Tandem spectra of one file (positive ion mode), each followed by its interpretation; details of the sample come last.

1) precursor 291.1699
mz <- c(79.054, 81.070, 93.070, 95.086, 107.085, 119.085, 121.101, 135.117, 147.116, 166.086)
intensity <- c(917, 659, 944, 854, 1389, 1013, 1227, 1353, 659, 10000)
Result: Ion C16H23N2O3+, likely [M+H]+ of C16H22N2O3; structure open. (p = 0.80). tR 310 s.
Peaks: 79.054 C6H7+ | 81.070 C6H9+ | 93.070 C7H9+ (C9H14N2O3 lost) | 95.086 C7H11+ (C9H12N2O3 lost) | 107.085 C8H11+ (C8H12N2O3 lost) | 119.085 C9H11+ (C7H12N2O3 lost) | 121.101 C9H13+ (C7H10N2O3 lost) | 135.117 C10H15+ (C6H8N2O3 lost) | 147.116 C11H15+ (C5H8N2O3 lost) | 166.086 C9H12NO2+ (C7H11NO lost)

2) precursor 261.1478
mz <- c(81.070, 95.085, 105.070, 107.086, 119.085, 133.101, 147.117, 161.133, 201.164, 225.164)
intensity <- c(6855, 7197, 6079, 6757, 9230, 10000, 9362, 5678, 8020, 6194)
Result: Ion formula C16H21O3+; adduct and structure open. (p = 0.99). tR 344 s.
Peaks: 81.070 C6H9+ (C10H12O3 lost) | 95.085 C7H11+ (C9H10O3 lost) | 105.070 C8H9+ (C8H12O3 lost) | 107.086 C8H11+ (C8H10O3 lost) | 119.085 C9H11+ (C7H10O3 lost) | 133.101 C10H13+ (C6H8O3 lost) | 147.117 C11H15+ (C5H6O3 lost) | 161.133 C12H17+ (C4H4O3 lost)

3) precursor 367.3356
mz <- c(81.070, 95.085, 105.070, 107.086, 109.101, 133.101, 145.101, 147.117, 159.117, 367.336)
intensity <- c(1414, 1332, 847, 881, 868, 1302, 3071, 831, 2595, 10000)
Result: Ion formula C27H43+; adduct and structure open. (p = 0.98). tR 703 s.
Peaks: 81.070 C6H9+ | 95.085 C7H11+ | 105.070 C8H9+ | 107.086 C8H11+ | 109.101 C8H13+ | 133.101 C10H13+ | 145.101 C11H13+ | 147.117 C11H15+ | 159.117 C12H15+ | 367.336 precursor

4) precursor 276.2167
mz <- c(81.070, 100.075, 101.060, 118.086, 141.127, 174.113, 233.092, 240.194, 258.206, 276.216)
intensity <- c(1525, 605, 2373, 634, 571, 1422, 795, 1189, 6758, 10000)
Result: Ion C14H30NO4+, likely [M+H]+ of C14H29NO4; structure open. (p = 0.93). tR 162 s.
Peaks: 81.070 C6H9+ (C8H21NO4 lost) | 100.075 C5H10NO+ (C9H20O3 lost) | 101.060 C5H9O2+ (C9H21NO2 lost) | 118.086 C5H12NO2+ (C9H18O2 lost) | 141.127 C9H17O+ (C5H13NO3 lost) | 174.113 C8H16NO3+ (C6H14O lost) | 258.206 C14H28NO3+ (H2O lost) | 276.216 precursor

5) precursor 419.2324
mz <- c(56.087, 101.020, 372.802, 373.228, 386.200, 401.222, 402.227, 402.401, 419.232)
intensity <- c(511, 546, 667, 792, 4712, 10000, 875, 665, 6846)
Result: Ion formula C26H31N2O3+; adduct and structure open. (p = 0.95). tR 376 s.
Peaks: 373.228 C25H29N2O+ (CH2O2 lost) | 386.200 C25H26N2O2+• | 401.222 C26H29N2O2+ (H2O lost) | 419.232 precursor

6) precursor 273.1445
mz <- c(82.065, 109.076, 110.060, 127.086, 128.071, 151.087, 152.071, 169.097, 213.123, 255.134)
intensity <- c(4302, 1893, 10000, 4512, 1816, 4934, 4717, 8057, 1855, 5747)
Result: Ion formula C12H21N2O5+; adduct and structure open. (p = 0.98). tR 176 s.
Peaks: 82.065 C5H8N+ (C7H13NO5 lost) | 109.076 C6H9N2+ (C6H12O5 lost) | 110.060 C6H8NO+ (C6H13NO4 lost) | 127.086 C6H11N2O+ (C6H10O4 lost) | 128.071 C6H10NO2+ (C6H11NO3 lost) | 151.087 C8H11N2O+ (C4H10O4 lost) | 152.071 C8H10NO2+ (C4H11NO3 lost) | 169.097 C8H13N2O2+ (C4H8O3 lost) | 213.123 C10H17N2O3+ (C2H4O2 lost) | 255.134 C12H19N2O4+ (H2O lost)

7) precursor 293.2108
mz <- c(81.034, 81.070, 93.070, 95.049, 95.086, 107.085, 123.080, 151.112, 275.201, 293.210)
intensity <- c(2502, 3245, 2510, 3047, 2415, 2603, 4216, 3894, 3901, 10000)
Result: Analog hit: FA 18:3;O | [M+H]+ | delta -2.0157 | -H2. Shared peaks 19, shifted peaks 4. So [M+H]+ of C18H28O3. The formula is firmer than the structure. tR 214 s.
Peaks: 81.034 C5H5O+ | 81.070 C6H9+ | 93.070 C7H9+ | 95.049 C6H7O+ (C12H22O2 lost) | 95.086 C7H11+ (C11H18O3 lost) | 107.085 C8H11+ (C10H18O3 lost) | 123.080 C8H11O+ (C10H18O2 lost) | 151.112 C10H15O+ (C8H14O2 lost) | 275.201 C18H27O2+ (H2O lost) | 293.210 precursor

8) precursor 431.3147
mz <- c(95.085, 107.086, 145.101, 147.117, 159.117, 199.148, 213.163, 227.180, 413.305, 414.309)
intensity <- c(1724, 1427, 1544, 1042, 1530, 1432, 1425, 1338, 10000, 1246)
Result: [M+H-2H2O]+ of C27H46O6; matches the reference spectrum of CC(CCCC(CO)C(=O)O)C1CCC2C3C(O)CC4CC(O)CCC4(C)C3CC(O)C12C. Isomers are not excluded. tR 264 s.
Peaks: 95.085 C7H11+ | 107.086 C8H11+ | 145.101 C11H13+ | 147.117 C11H15+ | 159.117 C12H15+ | 199.148 C15H19+ | 213.163 C16H21+ | 227.180 C17H23+ | 413.305 C27H41O3+ (H2O lost)

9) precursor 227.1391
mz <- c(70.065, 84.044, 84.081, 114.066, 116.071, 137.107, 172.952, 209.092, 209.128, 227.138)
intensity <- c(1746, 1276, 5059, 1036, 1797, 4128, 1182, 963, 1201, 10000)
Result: Ion formula probably C11H19N2O3+. Class: Carboxylic acids and derivatives. (p = 0.77). tR 20 s.
Peaks: 70.065 C4H8N+ (C7H11NO3 lost) | 84.044 C4H6NO+ (C7H13NO2 lost) | 84.081 C5H10N+ (C6H9NO3 lost) | 116.071 C5H10NO2+ (C6H9NO lost) | 137.107 C8H13N2+ (C3H6O3 lost) | 209.128 C11H17N2O2+ (H2O lost) | 227.138 precursor

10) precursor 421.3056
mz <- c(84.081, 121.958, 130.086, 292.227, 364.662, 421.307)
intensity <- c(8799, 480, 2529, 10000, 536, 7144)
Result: Ion formula C24H41N2O4+; adduct and structure open. (p = 0.92). tR 194 s.
Peaks: 84.081 C5H10N+ | 130.086 C6H12NO2+ | 292.227 C18H30NO2+ (C6H11NO2 lost) | 421.307 precursor
Ranked candidates for C24H40N2O4 [M+H]+: C1CC2CC(CCN(CC3CO3)CC3CO3)CC(C1)C2CN(CC1CO1)CC1CO1: 6% | CCCCCCCC(O)NC(CN1CCCC1)C(O)c1cc(C)c2c(c1)OCCO2: 4% | CCCCCCCC(=O)NC(CN1CCCC1)C(O)c1ccc(O)c(OCCC)c1: 3% | none of these: 87%

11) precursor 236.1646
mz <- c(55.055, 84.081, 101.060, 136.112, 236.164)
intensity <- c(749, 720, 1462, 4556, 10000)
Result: Ion formula C14H22NO2+; adduct and structure open. (p = 1.00). tR 132 s.
Peaks: 55.055 C4H7+ (C10H15NO2 lost) | 84.081 C5H10N+ (C9H12O2 lost) | 101.060 C5H9O2+ (C9H13N lost) | 136.112 C9H14N+ (C5H8O2 lost) | 236.164 precursor

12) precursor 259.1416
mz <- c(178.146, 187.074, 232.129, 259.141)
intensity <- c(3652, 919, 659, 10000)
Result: Ion C13H20N2NaO2+, likely [M+Na]+ of C13H20N2O2; structure open. Class: Benzene and substituted derivatives. Another ion of the same compound would help confirm this. (p = 0.92). tR 47 s.
Peaks: 178.146 C11H18N2+• | 259.141 precursor

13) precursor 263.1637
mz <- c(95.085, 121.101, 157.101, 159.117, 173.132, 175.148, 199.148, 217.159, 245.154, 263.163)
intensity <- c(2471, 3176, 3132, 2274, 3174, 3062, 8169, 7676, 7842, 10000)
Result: Ion formula C16H23O3+; adduct and structure open. (p = 1.00). tR 421 s.
Peaks: 95.085 C7H11+ (C9H12O3 lost) | 121.101 C9H13+ (C7H10O3 lost) | 157.101 C12H13+ (C4H10O3 lost) | 159.117 C12H15+ (C4H8O3 lost) | 173.132 C13H17+ (C3H6O3 lost) | 175.148 C13H19+ (C3H4O3 lost) | 199.148 C15H19+ (CH2O2 + H2O lost) | 217.159 C15H21O+ (CH2O2 lost) | 245.154 C16H21O2+ (H2O lost) | 263.163 precursor

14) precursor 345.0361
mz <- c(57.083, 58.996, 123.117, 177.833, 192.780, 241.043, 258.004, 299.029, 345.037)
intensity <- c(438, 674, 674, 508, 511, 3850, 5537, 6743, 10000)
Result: No confident match or formula. tR 298 s.

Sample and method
Organism or sample type: Mus musculus
Acquired on: Q Exactive
Study design: Male C57BL/6N mice were immunized with heat-killed Mycobacterium vaccae or vehicle, then kept under normal light:dark cycles or chronic disruption of rhythms, with some exposed to social defeat. Fecal metabolomes were profiled by LC-MS/MS on days -1, 48 and 62 to test effects of immunization and rhythm disruption.
Latitude and longitude as deposited: 40.10 N, 107.25 W
Material: feces
Method: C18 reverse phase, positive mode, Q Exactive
Setting: chronic disruption of rhythms
Treatment: heat-killed Mycobacterium vaccae immunization (vs vehicle)
Strain: C57BL/6N
Social defeat: SHC
Time: day 48
Study: ONR Primary - Stool
MassIVE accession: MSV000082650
